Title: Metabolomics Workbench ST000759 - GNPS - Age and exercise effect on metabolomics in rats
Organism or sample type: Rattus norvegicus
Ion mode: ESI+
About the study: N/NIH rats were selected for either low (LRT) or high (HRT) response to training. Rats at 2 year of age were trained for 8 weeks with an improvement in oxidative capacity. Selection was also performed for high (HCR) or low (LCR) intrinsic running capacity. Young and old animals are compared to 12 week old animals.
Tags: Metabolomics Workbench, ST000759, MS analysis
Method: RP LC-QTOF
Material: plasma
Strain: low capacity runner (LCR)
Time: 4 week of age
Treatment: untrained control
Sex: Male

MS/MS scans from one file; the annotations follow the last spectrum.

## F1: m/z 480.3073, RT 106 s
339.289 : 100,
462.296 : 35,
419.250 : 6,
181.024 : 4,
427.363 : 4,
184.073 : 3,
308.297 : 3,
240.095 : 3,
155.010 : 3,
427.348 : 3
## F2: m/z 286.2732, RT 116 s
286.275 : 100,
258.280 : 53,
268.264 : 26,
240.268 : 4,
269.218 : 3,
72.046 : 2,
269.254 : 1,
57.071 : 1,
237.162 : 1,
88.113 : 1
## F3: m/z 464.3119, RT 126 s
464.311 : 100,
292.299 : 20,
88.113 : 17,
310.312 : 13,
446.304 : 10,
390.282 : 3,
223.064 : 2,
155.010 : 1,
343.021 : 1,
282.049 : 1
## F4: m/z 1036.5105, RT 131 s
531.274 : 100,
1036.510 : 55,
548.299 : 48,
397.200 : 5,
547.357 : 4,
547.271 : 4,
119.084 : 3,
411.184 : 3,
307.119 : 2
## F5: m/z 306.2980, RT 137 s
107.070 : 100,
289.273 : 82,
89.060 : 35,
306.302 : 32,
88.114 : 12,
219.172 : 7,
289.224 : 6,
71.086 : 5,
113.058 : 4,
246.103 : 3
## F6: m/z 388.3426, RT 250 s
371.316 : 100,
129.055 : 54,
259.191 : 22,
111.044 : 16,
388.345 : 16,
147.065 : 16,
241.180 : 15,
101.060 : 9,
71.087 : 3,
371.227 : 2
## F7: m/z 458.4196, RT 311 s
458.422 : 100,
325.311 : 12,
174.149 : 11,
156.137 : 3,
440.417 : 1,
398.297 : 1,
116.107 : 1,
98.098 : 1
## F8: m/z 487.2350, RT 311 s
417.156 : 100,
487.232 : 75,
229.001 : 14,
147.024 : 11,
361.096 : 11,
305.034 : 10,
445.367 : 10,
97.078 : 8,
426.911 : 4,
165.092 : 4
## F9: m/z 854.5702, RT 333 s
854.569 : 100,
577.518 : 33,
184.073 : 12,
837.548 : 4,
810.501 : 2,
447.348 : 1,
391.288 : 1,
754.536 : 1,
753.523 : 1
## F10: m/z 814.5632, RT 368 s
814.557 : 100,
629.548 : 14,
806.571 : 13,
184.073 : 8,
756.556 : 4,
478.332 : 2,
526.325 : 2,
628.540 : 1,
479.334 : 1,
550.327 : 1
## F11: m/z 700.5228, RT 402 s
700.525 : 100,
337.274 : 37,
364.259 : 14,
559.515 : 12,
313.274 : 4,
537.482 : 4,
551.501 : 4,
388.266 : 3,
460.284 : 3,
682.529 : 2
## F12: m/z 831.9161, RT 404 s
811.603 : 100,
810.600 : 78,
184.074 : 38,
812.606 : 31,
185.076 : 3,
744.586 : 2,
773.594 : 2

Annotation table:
F1 (480.3073): Fragments are those of a lysophosphatidylethanolamine. Mass fits LPE 18:1, C23H46NO7P, as [M+H]+.
Peak assignments: 339.289: C21H39O3+; 462.296: C23H45NO6P+
F2 (286.2732): C17H36NO2+; most likely C17H35NO2 as [M+H]+. No structure assigned.
Peak assignments: 240.268: C16H34N+; 258.280: C16H36NO+; 268.264: C17H34NO+; 286.275: precursor
F3 (464.3119): [M+H]+ of LPE O-18:2, C23H46NO6P.
Peak assignments: 88.113: C5H14N+; 155.010: C3H8O5P+; 292.299: C20H38N+; 310.312: C20H40NO+; 446.304: C23H45NO5P+; 464.311: precursor
F4 (1036.5105): No confident match or formula.
F5 (306.2980): C17H40NO3+; most likely C17H36O3 as [M+NH4]+. No structure assigned. Class: Organooxygen compounds.
Peak assignments: 71.086: C5H11+; 107.070: C4H11O3+; 289.273: C17H37O3+; 306.302: precursor
Possible structures for C17H36O3 [M+NH4]+ (probability): 2-(2-tridecoxyethoxy)ethanol, CCCCCCCCCCCCCOCCOCCO (0.44); 2-[2-(11-methyldodecoxy)ethoxy]ethanol, CC(C)CCCCCCCCCCOCCOCCO (0.03); other (0.53)
F6 (388.3426): The ion is C22H46NO4+.
Peak assignments: 101.060: C5H9O2+; 111.044: C6H7O2+; 129.055: C6H9O3+; 147.065: C6H11O4+; 259.191: C14H27O4+; 371.316: C22H43O4+; 388.345: precursor
F7 (458.4196): C27H56NO4+; most likely C27H55NO4 as [M+H]+. No structure assigned. Class: Fatty Acyls.
Peak assignments: 116.107: C6H14NO+; 174.149: C9H20NO2+; 325.311: C21H41O2+; 458.422: precursor
Possible structures for C27H55NO4 [M+H]+ (probability): CCCCCCCCCCCCCCCCCC(=O)OC(C)CN(CC(C)O)CC(C)O (in silico) (0.10); other (0.90)
F8 (487.2350): No confident match or formula.
F9 (854.5702): Precursor ion composition C43H85NO13P+; no structure assigned.
Peak assignments: 184.073: C5H15NO4P+; 577.518: C37H69O4+; 837.548: C43H82O13P+; 854.569: precursor
F10 (814.5632): phosphatidylserine; PS 38:3; C44H80NO10P; [M+H]+.
Peak assignments: 478.332: C24H49NO6P+; 628.540: C41H72O4+•; 629.548: C41H73O4+; 756.556: C42H79NO8P+; 814.557: precursor
F11 (700.5228): The ion is C39H75NO7P+. Class: Glycerophospholipids.
Peak assignments: 313.274: C19H37O3+; 337.274: C21H37O3+; 364.259: C18H39NO4P+; 460.284: C23H43NO6P+; 551.501: C35H67O4+; 700.525: precursor
F12 (831.9161): Not annotated.
